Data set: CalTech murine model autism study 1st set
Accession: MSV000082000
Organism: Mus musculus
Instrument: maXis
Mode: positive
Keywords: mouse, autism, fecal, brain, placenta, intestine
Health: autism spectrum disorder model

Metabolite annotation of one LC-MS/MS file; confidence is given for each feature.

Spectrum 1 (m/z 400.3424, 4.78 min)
very strong (50-100%) | 400.3415 [precursor]
medium (5-20%) | 85.0279 [C4H5O2+]
weak (0-5%) | 144.1009 [C7H14NO2+]; 239.2402; 341.2669 [C20H37O4+ (loss of C3H9N)]; 342.2740
-> Lipid: CAR 16:0 (C23H45NO4, [M+H]+).

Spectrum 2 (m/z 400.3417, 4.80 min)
very strong (50-100%) | 400.3418 [precursor]
medium (5-20%) | 85.0277 [C4H5O2+]
weak (0-5%) | 86.0326; 144.1002 [C7H14NO2+]; 239.2365 [C16H31O+]; 341.2669 [C20H37O4+ (loss of C3H9N)]; 342.2718
-> CAR 16:0, C23H45NO4, [M+H]+; acylcarnitine by its class-specific fragments.

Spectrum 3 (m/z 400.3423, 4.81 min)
very strong (50-100%) | 400.3417 [precursor]
medium (5-20%) | 85.0275 [C4H5O2+]
weak (0-5%) | 86.0314; 144.1024; 239.2348 [C16H31O+]; 341.2669 [C20H37O4+ (loss of C3H9N)]; 342.2726
-> Composition C23H46NO4+; not identified further. Class: Fatty Acyls. Confidence 1.00.

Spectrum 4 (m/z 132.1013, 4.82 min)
very strong (50-100%) | 86.0964 [C5H12N+ (loss of CH2O2)]; 132.1002 [precursor]
medium (5-20%) | 109.0184; 118.9652
weak (0-5%) | 128.9448
-> Ion C6H14NO2+, likely [M+H]+ of C6H13NO2; structure open. Class: Carboxylic acids and derivatives. Confidence 0.96.
Ranked candidates for C6H13NO2 [M+H]+: Isoleucine, CCC(C)C(N)C(=O)O: 0.30; Leucine, CC(C)CC(N)C(=O)O: 0.04; something else: 0.66

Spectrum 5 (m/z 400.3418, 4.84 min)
very strong (50-100%) | 400.3420 [precursor]
strong (20-50%) | 85.0283 [C4H5O2+]
medium (5-20%) | 341.2664 [C20H37O4+ (loss of C3H9N)]
weak (0-5%) | 83.0858; 86.0285; 95.0850; 144.1008 [C7H14NO2+]; 239.2382; 246.2952; 257.2485; 342.2700
-> Level 3: CAR 16:0 | C23H45NO4 | [M+H]+.

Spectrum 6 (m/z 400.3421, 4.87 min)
very strong (50-100%) | 400.3413 [precursor]
strong (20-50%) | 85.0275 [C4H5O2+]
medium (5-20%) | 341.2676 [C20H37O4+ (loss of C3H9N)]
weak (0-5%) | 80.9490; 109.0988; 138.1347; 144.1008 [C7H14NO2+]; 184.0705; 239.2359 [C16H31O+]; 242.8705; 269.0649; 310.7762; 342.2734; 379.9256
-> CAR 16:0, C23H45NO4, [M+H]+; acylcarnitine by its class-specific fragments.

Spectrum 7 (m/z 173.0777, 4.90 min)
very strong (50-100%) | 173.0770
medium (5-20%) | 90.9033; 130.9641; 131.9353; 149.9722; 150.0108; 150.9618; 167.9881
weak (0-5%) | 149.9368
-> No confident match or formula.

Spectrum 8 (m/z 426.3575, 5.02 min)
very strong (50-100%) | 426.3567 [precursor]
medium (5-20%) | 85.0283 [C4H5O2+]
weak (0-5%) | 83.0473 [C5H7O+]; 85.1015 [C6H13+]; 123.1172; 135.1219; 144.1017 [C7H14NO2+]; 174.9891; 241.1390; 265.2505 [C18H33O+]; 269.1681; 297.2114; 334.2175; 367.2876
-> Composition C25H48NO4+; not identified further. Confidence 0.99.

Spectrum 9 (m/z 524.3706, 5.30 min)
very strong (50-100%) | 184.0731; 524.3713
medium (5-20%) | 104.1064 [C5H14NO+]; 124.9996 [C2H6O4P+]; 185.0755; 506.3636
weak (0-5%) | 163.0135; 245.1392; 258.1034; 341.3044; 345.8940; 453.7967; 454.7692; 507.3412
-> Level 3: LPC 18:0 | C26H54NO7P | [M+H]+.

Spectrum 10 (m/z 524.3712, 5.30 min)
very strong (50-100%) | 524.3706 [precursor]
strong (20-50%) | 184.0734 [C12H10NO+]
medium (5-20%) | 104.1060 [C5H14NO+]
weak (0-5%) | 86.0930; 105.1086; 124.9984 [C2H6O4P+]; 185.0772; 258.1115; 260.0507; 341.3059; 342.3082; 506.3594 [C26H53NO6P+ (loss of H2O)]; 507.3564; 507.5040
-> lysophosphatidylcholine; LPC 18:0; C26H54NO7P; [M+H]+.

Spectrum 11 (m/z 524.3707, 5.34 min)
very strong (50-100%) | 524.3699 [precursor]
strong (20-50%) | 184.0728 [C5H15NO4P+]
medium (5-20%) | 104.1065 [C5H14NO+]; 341.3025 [C21H41O3+]
weak (0-5%) | 86.0959 [C5H12N+]; 88.0386; 105.1089; 124.9991 [C2H6O4P+]; 185.0747; 258.1081; 342.3095; 421.2715; 506.3586 [C26H53NO6P+ (loss of H2O)]; 508.2974
-> LPC 18:0, C26H54NO7P, [M+H]+; lysophosphatidylcholine by its class-specific fragments.

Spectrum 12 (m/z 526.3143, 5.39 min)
very strong (50-100%) | 341.3047 [C21H41O3+]; 524.3693
strong (20-50%) | 184.0729; 342.3086; 421.2708 [C21H42O6P+]; 508.3050; 526.3149 [precursor]
medium (5-20%) | 88.0391 [C3H6NO2+]; 104.1066 [C5H14NO+]; 106.0487 [C3H8NO3+]; 155.0102 [C3H8O5P+]; 260.0526; 354.3014; 509.3112
-> Lipid LPS 18:0 (C24H48NO9P, [M+H]+); chains and positions are not fixed. Confidence 0.90.

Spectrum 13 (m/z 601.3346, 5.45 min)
very strong (50-100%) | 341.3040 [C21H41O3+]
strong (20-50%) | 583.3247
medium (5-20%) | 155.0080; 335.0758; 342.3078; 584.3267
weak (0-5%) | 173.0210; 267.2683; 343.3158; 421.2724; 429.3289; 565.3080 [C27H50O10P+ (loss of 2 H2O)]; 585.3173; 601.3362 [precursor]
-> Lipid LPI 18:0 (C27H53O12P, [M+H]+); chains and positions are not fixed. Confidence 0.94.

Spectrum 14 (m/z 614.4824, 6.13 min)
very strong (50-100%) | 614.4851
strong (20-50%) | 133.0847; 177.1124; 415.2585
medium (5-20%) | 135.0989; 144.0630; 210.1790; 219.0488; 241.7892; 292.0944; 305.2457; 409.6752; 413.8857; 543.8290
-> Unassigned.

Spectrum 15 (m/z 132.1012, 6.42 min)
very strong (50-100%) | 132.1006 [precursor]
strong (20-50%) | 86.0963 [C5H12N+ (loss of CH2O2)]
medium (5-20%) | 107.0088; 117.9563
-> Ion C6H14NO2+, likely [M+H]+ of C6H13NO2; structure open. Class: Carboxylic acids and derivatives. Confidence 0.98.
Ranked candidates for C6H13NO2 [M+H]+: Isoleucine, CCC(C)C(N)C(=O)O: 0.30; Leucine, CC(C)CC(N)C(=O)O: 0.05; something else: 0.65

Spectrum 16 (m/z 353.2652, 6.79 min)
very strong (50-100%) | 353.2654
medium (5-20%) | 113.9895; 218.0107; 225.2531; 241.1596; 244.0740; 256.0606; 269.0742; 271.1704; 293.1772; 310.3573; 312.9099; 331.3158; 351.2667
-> Unassigned.

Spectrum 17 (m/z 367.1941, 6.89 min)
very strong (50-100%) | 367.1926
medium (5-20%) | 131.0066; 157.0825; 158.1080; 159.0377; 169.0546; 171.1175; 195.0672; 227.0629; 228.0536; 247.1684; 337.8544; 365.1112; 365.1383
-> No annotation.

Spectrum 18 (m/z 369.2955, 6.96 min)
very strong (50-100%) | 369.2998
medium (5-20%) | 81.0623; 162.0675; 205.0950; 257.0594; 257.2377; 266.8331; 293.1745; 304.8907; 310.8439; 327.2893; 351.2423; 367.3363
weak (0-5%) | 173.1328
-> No confident match or formula.

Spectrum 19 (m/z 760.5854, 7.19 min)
very strong (50-100%) | 184.0728 [C5H15NO4P+]; 760.5845 [precursor]
medium (5-20%) | 186.0773; 578.5233
weak (0-5%) | 85.0796; 124.9976; 213.1545; 308.0930; 393.1437; 575.4841; 577.5065; 711.5869; 716.9714; 757.3866
-> PC 34:1, C42H82NO8P, [M+H]+; phosphatidylcholine by its class-specific fragments. Sum composition; the individual chains are not resolved.

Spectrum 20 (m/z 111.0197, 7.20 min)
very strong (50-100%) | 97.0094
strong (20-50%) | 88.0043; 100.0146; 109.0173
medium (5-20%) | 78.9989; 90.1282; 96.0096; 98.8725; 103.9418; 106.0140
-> Unknown.

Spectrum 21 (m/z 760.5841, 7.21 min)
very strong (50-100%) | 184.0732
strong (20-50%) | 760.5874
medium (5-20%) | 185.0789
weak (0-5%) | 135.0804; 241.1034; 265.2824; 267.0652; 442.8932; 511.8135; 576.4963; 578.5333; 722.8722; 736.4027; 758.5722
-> Fragments are those of a phosphatidylcholine. Mass fits PC 34:1, C42H82NO8P, as [M+H]+.

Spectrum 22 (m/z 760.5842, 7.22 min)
very strong (50-100%) | 184.0726 [C5H15NO4P+]; 760.5869 [precursor]
medium (5-20%) | 185.0787; 312.9142; 411.0384; 577.5111 [C37H69O4+]; 648.8754; 758.4594; 758.5690
weak (0-5%) | 236.0305 [C7H11NO6P+]; 306.2766 [C20H36NO+]; 480.9593; 505.2511; 665.2861
-> Fragments are those of a phosphatidylcholine. Mass fits PC 34:1, C42H82NO8P, as [M+H]+.

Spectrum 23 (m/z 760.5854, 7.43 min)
very strong (50-100%) | 184.0721 [C5H15NO4P+]
strong (20-50%) | 760.5806 [precursor]
medium (5-20%) | 185.0762; 553.2477; 577.5237 [C34H74O4P+]; 578.5229
weak (0-5%) | 264.2681; 264.8770; 336.3434; 471.7147; 535.2531; 645.6576; 685.6312; 757.5433
-> phosphatidylcholine; PC 34:1; C42H82NO8P; [M+H]+.

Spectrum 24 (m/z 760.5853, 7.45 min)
very strong (50-100%) | 184.0722 [C5H15NO4P+]
strong (20-50%) | 760.5791 [precursor]
medium (5-20%) | 577.5157 [C37H69O4+]
weak (0-5%) | 124.9998 [C2H6O4P+]; 185.0633; 239.2196; 264.2793; 278.9902; 315.0851; 577.6450; 589.4810; 661.6440; 729.5472; 758.5645
-> [M+H]+ of PC 34:1, C42H82NO8P (rule-based lipid annotation). Only the total of carbons and double bonds is known.

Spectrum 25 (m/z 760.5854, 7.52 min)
very strong (50-100%) | 184.0731
strong (20-50%) | 760.5790 [precursor]
medium (5-20%) | 184.0393 [C11H6NO2+]; 185.0745; 579.5245
weak (0-5%) | 125.0069; 207.0306; 265.2504; 296.1050; 470.9282; 522.3248; 538.5328; 577.5134; 578.5139
-> phosphatidylcholine; PC 34:1; C42H82NO8P; [M+H]+.

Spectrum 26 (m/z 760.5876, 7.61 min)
very strong (50-100%) | 184.0714 [C5H15NO4P+]
strong (20-50%) | 760.5857 [precursor]
medium (5-20%) | 185.0759; 577.5120 [C37H69O4+]
weak (0-5%) | 481.0606; 577.5670; 578.5266; 628.0123; 633.6659; 636.0976; 652.0284; 697.6588; 721.4628; 758.5873
-> [M+H]+ of PC 34:1, C42H82NO8P (rule-based lipid annotation).

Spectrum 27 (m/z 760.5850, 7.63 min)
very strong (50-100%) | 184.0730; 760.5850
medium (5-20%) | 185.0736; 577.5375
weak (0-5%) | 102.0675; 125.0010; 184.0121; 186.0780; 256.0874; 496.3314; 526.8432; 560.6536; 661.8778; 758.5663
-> Fragments are those of a phosphatidylcholine. Mass fits PC 34:1, C42H82NO8P, as [M+H]+.

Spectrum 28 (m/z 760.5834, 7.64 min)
very strong (50-100%) | 184.0725 [C5H15NO4P+]
strong (20-50%) | 760.5833 [precursor]
medium (5-20%) | 577.5197; 578.5216
weak (0-5%) | 86.0986; 154.9602; 185.0760; 186.0435; 215.0556; 224.0686; 342.2872; 479.8554; 522.8895; 757.4161
-> Lipid: PC 34:1 (C42H82NO8P, [M+H]+).

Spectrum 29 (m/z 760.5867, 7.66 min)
very strong (50-100%) | 184.0732
strong (20-50%) | 760.5808 [precursor]
medium (5-20%) | 185.0724; 577.5135 [C37H69O4+]
weak (0-5%) | 124.9940; 134.9998; 170.9937; 195.1113; 269.0289; 308.1042; 341.3032; 448.1893; 498.7194; 758.5588
-> phosphatidylcholine; PC 34:1; C42H82NO8P; [M+H]+.

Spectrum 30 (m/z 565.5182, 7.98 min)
very strong (50-100%) | 265.2516 [C18H33O+]
strong (20-50%) | 283.2631 [C18H35O2+]
medium (5-20%) | 83.0845 [C6H11+]; 111.1169 [C8H15+]; 122.1021; 149.1322 [C11H17+]; 157.1234; 163.1476 [C12H19+]; 167.1380; 213.1855; 247.2403 [C18H31+]; 529.4957 [C36H65O2+ (loss of 2 H2O)]; 546.8468; 547.5096
-> Composition C36H69O4+; not identified further. Confidence 1.00.

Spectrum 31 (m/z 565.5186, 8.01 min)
very strong (50-100%) | 265.2517 [C18H33O+]; 283.2591 [C18H35O2+]
strong (20-50%) | 163.1439; 266.2599; 529.4883
medium (5-20%) | 109.0992 [C8H13+]; 113.1340; 133.0873; 135.1160 [C10H15+]; 203.1819; 247.2369; 284.2675; 304.9353; 547.5090
-> Composition C36H69O4+; not identified further. Class: Fatty Acyls. Confidence 0.99.

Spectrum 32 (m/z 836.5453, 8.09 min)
very strong (50-100%) | 651.5355; 652.5416; 836.5433 [precursor]
strong (20-50%) | 653.5435
medium (5-20%) | 184.0721; 189.1598; 201.1622 [C15H21+]; 267.2647 [C18H35O+]; 385.2695; 577.5129 [C37H69O4+]; 654.5527; 655.5629 [C43H75O4+]; 656.5641; 807.9812
-> Fragments are those of a phosphatidylserine. Mass fits PS 40:6, C46H78NO10P, as [M+H]+.

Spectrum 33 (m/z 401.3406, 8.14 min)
very strong (50-100%) | 401.3409 [precursor]
strong (20-50%) | 383.3280 [C27H43O+ (loss of H2O)]
medium (5-20%) | 95.0853 [C7H11+]; 123.0839; 137.1314 [C10H17+]; 173.1335; 175.1104 [C12H15O+]; 177.1276; 179.0969; 213.1653; 243.2132; 313.2026; 315.2642 [C22H35O+ (loss of C5H10O)]; 355.3314 [C26H43+ (loss of CH2O2)]
-> Composition C27H45O2+; not identified further. Class: Steroids and steroid derivatives. Confidence 1.00.
Ranked candidates for C27H44O2 [M+H]+: alfacalcidol, C=C1C(=CC=C2CCCC3(C)C2CCC3C(C)CCCC(C)C)CC(O)CC1O: 0.25; cholesta-5,7-dien-3beta,24S-diol, CC(C)C(O)CCC(C)C1CCC2C3=CC=C4CC(O)CCC4(C)C3CCC21C: 0.08; cholesta-5,7-dien-3beta,25-diol, CC(CCCC(C)(C)O)C1CCC2C3=CC=C4CC(O)CCC4(C)C3CCC21C: 0.08; 7-Oxocholesterol, CC(C)CCCC(C)C1CCC2C3C(=O)C=C4CC(O)CCC4(C)C3CCC12C: 0.04; CC(C)CCCC(C)C1CCC2C3C(O)CC4=CCC(=O)CC4(C)C3CCC12C: 0.03; something else: 0.52
